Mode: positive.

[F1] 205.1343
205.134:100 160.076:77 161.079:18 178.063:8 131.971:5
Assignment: Likely formula C12H16N2O ([M+H]+, ion C12H17N2O+). Class: Indoles and derivatives. Eluted at 0.6 min.
Peaks: 205.134 precursor; 160.076 C10H10NO+ (loss of C2H7N)
Structure candidates for C12H16N2O [M+H]+, most likely first: Bufotenine, CN(C)CCc1c[nH]c2ccc(O)cc12, p=0.16; Psilocin, CN(C)CCc1c[nH]c2cccc(O)c12, p=0.07; 5-Methoxygramine, COc1ccc2[nH]cc(CN(C)C)c2c1, p=0.05; something else, p=0.72

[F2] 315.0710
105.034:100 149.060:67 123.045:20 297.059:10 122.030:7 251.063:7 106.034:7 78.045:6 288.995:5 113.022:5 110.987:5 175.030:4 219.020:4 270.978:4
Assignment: Ion formula C13H15O9+; adduct and structure open. Another ion of the same compound would help confirm this. Eluted at 1.2 min.
Peaks: 297.059 C13H13O8+ (loss of H2O); 149.060 C9H9O2+; 123.045 C7H7O2+; 105.034 C7H5O+

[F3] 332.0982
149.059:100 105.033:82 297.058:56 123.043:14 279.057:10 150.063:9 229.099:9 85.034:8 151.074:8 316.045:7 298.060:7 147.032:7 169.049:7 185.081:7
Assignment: Likely formula C13H14O9 ([M+NH4]+, ion C13H18NO9+). Eluted at 1.2 min.
Peaks: 297.058 C13H13O8+ (loss of H2O + NH3); 185.081 C9H13O4+; 169.049 C8H9O4+; 151.074 C9H11O2+; 149.059 C9H9O2+; 105.033 C7H5O+
Structure candidates for C13H14O9 [M+NH4]+, most likely first: 2-benzoyloxy-3,4,5-trihydroxyhexanedioic acid, O=C(OC(C(=O)O)C(O)C(O)C(O)C(=O)O)c1ccccc1, p=0.50; O=C(OC(C(O)C(=O)O)C(O)C(O)C(=O)O)c1ccccc1 (in silico), p=0.04; something else, p=0.46

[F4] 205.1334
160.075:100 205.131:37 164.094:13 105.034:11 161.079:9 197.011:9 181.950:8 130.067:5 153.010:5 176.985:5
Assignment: Likely formula C12H16N2O ([M+H]+, ion C12H17N2O+). Class: Indoles and derivatives. Eluted at 0.5 min.
Peaks: 160.075 C10H10NO+ (loss of C2H7N); 130.067 C9H8N+ (loss of C3H9NO); 105.034 C7H5O+
Structure candidates for C12H16N2O [M+H]+, most likely first: Bufotenine, CN(C)CCc1c[nH]c2ccc(O)cc12, p=0.26; Psilocin, CN(C)CCc1c[nH]c2cccc(O)c12, p=0.05; something else, p=0.69

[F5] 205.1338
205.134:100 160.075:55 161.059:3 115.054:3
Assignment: Likely formula C12H16N2O ([M+H]+, ion C12H17N2O+). Class: Indoles and derivatives. Eluted at 0.9 min.
Peaks: 205.134 precursor; 160.075 C10H10NO+ (loss of C2H7N); 115.054 C9H7+ (loss of C3H10N2O)

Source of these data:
Organism or sample type: Citrus sinensis
Instrument: maXis 4G
Study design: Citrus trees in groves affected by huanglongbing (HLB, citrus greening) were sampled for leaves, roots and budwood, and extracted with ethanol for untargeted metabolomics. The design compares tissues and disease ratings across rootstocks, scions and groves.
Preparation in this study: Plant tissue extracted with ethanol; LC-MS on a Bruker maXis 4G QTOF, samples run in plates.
Hlb disease rating: 1
Health: Survivor
Material: Budwood
Genotype: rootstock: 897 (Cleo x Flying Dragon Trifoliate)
Strain: Ruby Red
Data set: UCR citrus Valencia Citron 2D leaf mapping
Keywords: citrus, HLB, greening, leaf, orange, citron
